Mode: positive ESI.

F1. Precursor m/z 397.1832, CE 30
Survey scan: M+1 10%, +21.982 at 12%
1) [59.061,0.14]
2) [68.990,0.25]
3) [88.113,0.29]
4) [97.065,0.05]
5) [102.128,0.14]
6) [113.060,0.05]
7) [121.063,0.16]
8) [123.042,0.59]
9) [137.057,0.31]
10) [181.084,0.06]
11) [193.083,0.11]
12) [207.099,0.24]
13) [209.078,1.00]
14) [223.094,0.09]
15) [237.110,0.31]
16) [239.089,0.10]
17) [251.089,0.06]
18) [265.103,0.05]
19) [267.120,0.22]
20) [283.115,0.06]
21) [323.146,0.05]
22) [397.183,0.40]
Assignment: C18H30NaO8+; most likely C18H30O8 as [M+Na]+. No structure assigned. Confidence 0.93. RT = 10.7 min.
Annotated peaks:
397.183 C18H30NaO8+ precursor
323.146 C15H24NaO6+ (loss of C3H6O2)
283.115 C12H20NaO6+
267.120 C12H20NaO5+
251.089 C11H16NaO5+
239.089 C10H16NaO5+
237.110 C11H18NaO4+
223.094 C10H16NaO4+
209.078 C9H14NaO4+
207.099 C10H16NaO3+
193.083 C9H14NaO3+
181.084 C8H14NaO3+
137.057 C6H10NaO2+
123.042 C5H8NaO2+
121.063 C6H10NaO+
113.060 C6H9O2+
97.065 C6H9O+

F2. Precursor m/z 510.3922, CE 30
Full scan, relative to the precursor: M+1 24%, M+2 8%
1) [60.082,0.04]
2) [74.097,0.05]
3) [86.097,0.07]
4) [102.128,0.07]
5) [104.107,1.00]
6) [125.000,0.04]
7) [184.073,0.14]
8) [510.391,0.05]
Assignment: C26H56NO6P, seen as [M+H]+: LPC O-18:0. The spectrum gives chain length, not branching or attachment site. Compound class: ether lysophosphatidylcholine. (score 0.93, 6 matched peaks). RT = 9.6 min.
Annotated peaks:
510.391 C26H57NO6P+ precursor
184.073 C5H15NO4P+
125.000 C2H6O4P+
104.107 C5H14NO+
86.097 C5H12N+
60.082 C3H10N+

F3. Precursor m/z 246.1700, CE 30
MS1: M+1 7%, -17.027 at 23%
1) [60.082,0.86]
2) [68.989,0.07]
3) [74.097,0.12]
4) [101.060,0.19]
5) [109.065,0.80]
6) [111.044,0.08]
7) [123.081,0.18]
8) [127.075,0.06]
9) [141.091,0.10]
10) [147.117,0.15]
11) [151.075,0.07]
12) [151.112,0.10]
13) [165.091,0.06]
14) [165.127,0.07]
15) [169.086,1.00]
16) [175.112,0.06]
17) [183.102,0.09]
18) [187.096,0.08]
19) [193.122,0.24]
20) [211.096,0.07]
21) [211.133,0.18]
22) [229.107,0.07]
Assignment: Composition C12H24NO4+; not identified further. Confidence 0.99. RT = 10.5 min.
Annotated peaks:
211.133 C12H19O3+ (loss of H2O + NH3)
193.122 C12H17O2+ (loss of 2 H2O + NH3)
187.096 C9H15O4+ (loss of C3H9N)
183.102 C10H15O3+ (loss of C2H9NO)
175.112 C12H15O+ (loss of H9NO3)
169.086 C9H13O3+ (loss of C3H11NO)
165.127 C11H17O+ (loss of CH7NO3)
165.091 C10H13O2+ (loss of C2H11NO2)
151.112 C10H15O+ (loss of C2H9NO3)
151.075 C9H11O2+ (loss of C3H13NO2)
147.117 C11H15+ (loss of CH9NO4)
141.091 C8H13O2+
127.075 C7H11O2+
123.081 C8H11O+
111.044 C6H7O2+
109.065 C7H9O+
101.060 C5H9O2+

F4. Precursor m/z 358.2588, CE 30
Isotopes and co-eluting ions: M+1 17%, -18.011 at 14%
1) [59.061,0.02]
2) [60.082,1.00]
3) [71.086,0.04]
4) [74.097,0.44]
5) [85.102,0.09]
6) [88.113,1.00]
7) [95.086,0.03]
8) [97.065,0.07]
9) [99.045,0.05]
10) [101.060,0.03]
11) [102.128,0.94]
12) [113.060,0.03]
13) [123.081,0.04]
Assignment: Best ion formula, uncertain: C19H36NO5+. Confidence 0.79. RT = 9.8 min.
Annotated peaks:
102.128 C6H16N+
99.045 C5H7O2+
97.065 C6H9O+
88.113 C5H14N+
85.102 C6H13+
74.097 C4H12N+
71.086 C5H11+
60.082 C3H10N+

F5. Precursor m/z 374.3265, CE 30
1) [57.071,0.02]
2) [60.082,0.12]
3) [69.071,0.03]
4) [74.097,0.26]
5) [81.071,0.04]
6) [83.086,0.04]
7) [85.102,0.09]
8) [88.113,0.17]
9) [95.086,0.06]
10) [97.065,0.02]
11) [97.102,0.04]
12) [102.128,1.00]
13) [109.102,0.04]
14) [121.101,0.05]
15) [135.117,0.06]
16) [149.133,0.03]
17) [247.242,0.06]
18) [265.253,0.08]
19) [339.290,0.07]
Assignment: Composition C21H44NO4+; not identified further. Confidence 1.00. RT = 8.2 min.
Annotated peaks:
339.290 C21H39O3+ (loss of H2O + NH3)
265.253 C18H33O+
247.242 C18H31+
135.117 C10H15+
121.101 C9H13+
95.086 C7H11+
85.102 C6H13+
83.086 C6H11+

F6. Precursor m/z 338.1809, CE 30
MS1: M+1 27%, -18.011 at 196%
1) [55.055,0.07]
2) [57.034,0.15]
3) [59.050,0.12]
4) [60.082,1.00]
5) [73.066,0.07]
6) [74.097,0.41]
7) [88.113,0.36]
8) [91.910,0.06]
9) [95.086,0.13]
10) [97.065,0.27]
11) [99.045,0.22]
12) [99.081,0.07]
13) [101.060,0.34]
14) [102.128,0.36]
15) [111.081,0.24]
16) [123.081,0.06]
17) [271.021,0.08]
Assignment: Best ion formula, uncertain: C14H28NO8+. Confidence 0.63. RT = 9.3 min.
Annotated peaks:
123.081 C8H11O+
111.081 C7H11O+
101.060 C5H9O2+
99.081 C6H11O+
99.045 C5H7O2+
97.065 C6H9O+
95.086 C7H11+
73.066 C4H9O+
59.050 C3H7O+
57.034 C3H5O+
55.055 C4H7+

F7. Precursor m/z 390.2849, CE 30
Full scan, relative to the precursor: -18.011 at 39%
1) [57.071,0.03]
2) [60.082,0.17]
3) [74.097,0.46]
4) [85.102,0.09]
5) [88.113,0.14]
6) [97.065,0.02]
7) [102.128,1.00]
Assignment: Precursor ion composition C20H40NO6+; no structure assigned. RT = 10.4 min.
Annotated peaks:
102.128 C6H16N+
88.113 C5H14N+
85.102 C6H13+
74.097 C4H12N+
60.082 C3H10N+

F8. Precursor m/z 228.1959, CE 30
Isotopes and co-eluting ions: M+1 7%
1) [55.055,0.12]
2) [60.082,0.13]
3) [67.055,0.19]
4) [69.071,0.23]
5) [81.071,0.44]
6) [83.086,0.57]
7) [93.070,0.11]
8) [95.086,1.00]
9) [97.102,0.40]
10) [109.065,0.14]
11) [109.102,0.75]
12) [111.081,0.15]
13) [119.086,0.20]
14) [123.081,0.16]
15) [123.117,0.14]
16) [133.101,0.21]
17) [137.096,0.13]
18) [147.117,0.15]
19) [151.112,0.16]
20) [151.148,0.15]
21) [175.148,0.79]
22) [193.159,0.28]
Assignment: Composition C13H26NO2+; not identified further. Likely class: Fatty Acyls. Confidence 1.00. RT = 9.1 min.
Annotated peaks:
193.159 C13H21O+ (loss of H2O + NH3)
175.148 C13H19+ (loss of 2 H2O + NH3)
151.148 C11H19+ (loss of C2H7NO2)
151.112 C10H15O+ (loss of C3H11NO)
147.117 C11H15+ (loss of C2H11NO2)
133.101 C10H13+ (loss of C3H13NO2)
123.117 C9H15+
123.081 C8H11O+
119.086 C9H11+
111.081 C7H11O+
109.102 C8H13+
109.065 C7H9O+
97.102 C7H13+
95.086 C7H11+
93.070 C7H9+
83.086 C6H11+
81.071 C6H9+
69.071 C5H9+
67.055 C5H7+
60.082 C3H10N+
55.055 C4H7+

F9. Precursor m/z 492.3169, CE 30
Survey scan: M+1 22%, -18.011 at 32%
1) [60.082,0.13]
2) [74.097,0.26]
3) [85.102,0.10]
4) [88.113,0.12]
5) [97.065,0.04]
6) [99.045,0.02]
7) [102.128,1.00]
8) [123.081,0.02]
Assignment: The ion is best explained as C24H46NO9+. RT = 9.4 min.
Annotated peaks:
85.102 C6H13+

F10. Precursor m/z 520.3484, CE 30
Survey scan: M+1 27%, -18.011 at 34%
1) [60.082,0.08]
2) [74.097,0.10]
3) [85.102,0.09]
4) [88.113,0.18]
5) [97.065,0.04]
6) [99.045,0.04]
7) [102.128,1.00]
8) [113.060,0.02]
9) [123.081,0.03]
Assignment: Level 4: C26H50NO9+. RT = 8.4 min.
Annotated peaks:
99.045 C5H7O2+
97.065 C6H9O+
85.102 C6H13+

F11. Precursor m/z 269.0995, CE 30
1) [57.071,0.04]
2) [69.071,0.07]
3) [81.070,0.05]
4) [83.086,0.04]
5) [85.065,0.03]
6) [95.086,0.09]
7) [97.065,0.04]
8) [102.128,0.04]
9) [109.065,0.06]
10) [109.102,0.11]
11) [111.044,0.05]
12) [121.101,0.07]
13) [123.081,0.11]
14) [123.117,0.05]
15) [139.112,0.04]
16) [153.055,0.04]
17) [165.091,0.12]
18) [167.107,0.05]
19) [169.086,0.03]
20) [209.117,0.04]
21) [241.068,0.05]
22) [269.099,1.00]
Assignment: Composition C11H18NaO6+; not identified further. Another ion of the same compound would help confirm this. Confidence 0.98. RT = 10.0 min.
Annotated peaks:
269.099 C11H18NaO6+ precursor
241.068 C9H14NaO6+ (loss of C2H4)
169.086 C9H13O3+
167.107 C10H15O2+
165.091 C10H13O2+
153.055 C8H9O3+
139.112 C9H15O+
123.117 C9H15+
123.081 C8H11O+
121.101 C9H13+
111.044 C6H7O2+
109.102 C8H13+
109.065 C7H9O+
97.065 C6H9O+
95.086 C7H11+
85.065 C5H9O+
83.086 C6H11+
81.070 C6H9+
69.071 C5H9+
57.071 C4H9+

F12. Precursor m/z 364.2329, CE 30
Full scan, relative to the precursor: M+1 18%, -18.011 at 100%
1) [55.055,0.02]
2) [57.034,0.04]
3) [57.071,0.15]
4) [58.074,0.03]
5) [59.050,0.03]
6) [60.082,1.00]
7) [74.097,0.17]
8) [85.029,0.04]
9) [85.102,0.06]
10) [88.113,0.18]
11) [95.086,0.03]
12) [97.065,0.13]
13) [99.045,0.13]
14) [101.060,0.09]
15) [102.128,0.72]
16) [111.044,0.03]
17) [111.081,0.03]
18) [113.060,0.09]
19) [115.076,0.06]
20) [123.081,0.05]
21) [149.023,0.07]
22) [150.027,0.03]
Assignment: Composition C17H34NO7+; not identified further. Confidence 0.92. RT = 8.4 min.
Annotated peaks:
149.023 C8H5O3+
123.081 C8H11O+
115.076 C6H11O2+
113.060 C6H9O2+
101.060 C5H9O2+
99.045 C5H7O2+
97.065 C6H9O+
85.102 C6H13+
57.071 C4H9+

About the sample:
Organism: Homo sapiens
Instrument: Thermo Q Exactive Orbitrap
Material: pancreatic cancer cells
Extract: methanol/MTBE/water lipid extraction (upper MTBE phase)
Strain: MiaPaCa-2
Sample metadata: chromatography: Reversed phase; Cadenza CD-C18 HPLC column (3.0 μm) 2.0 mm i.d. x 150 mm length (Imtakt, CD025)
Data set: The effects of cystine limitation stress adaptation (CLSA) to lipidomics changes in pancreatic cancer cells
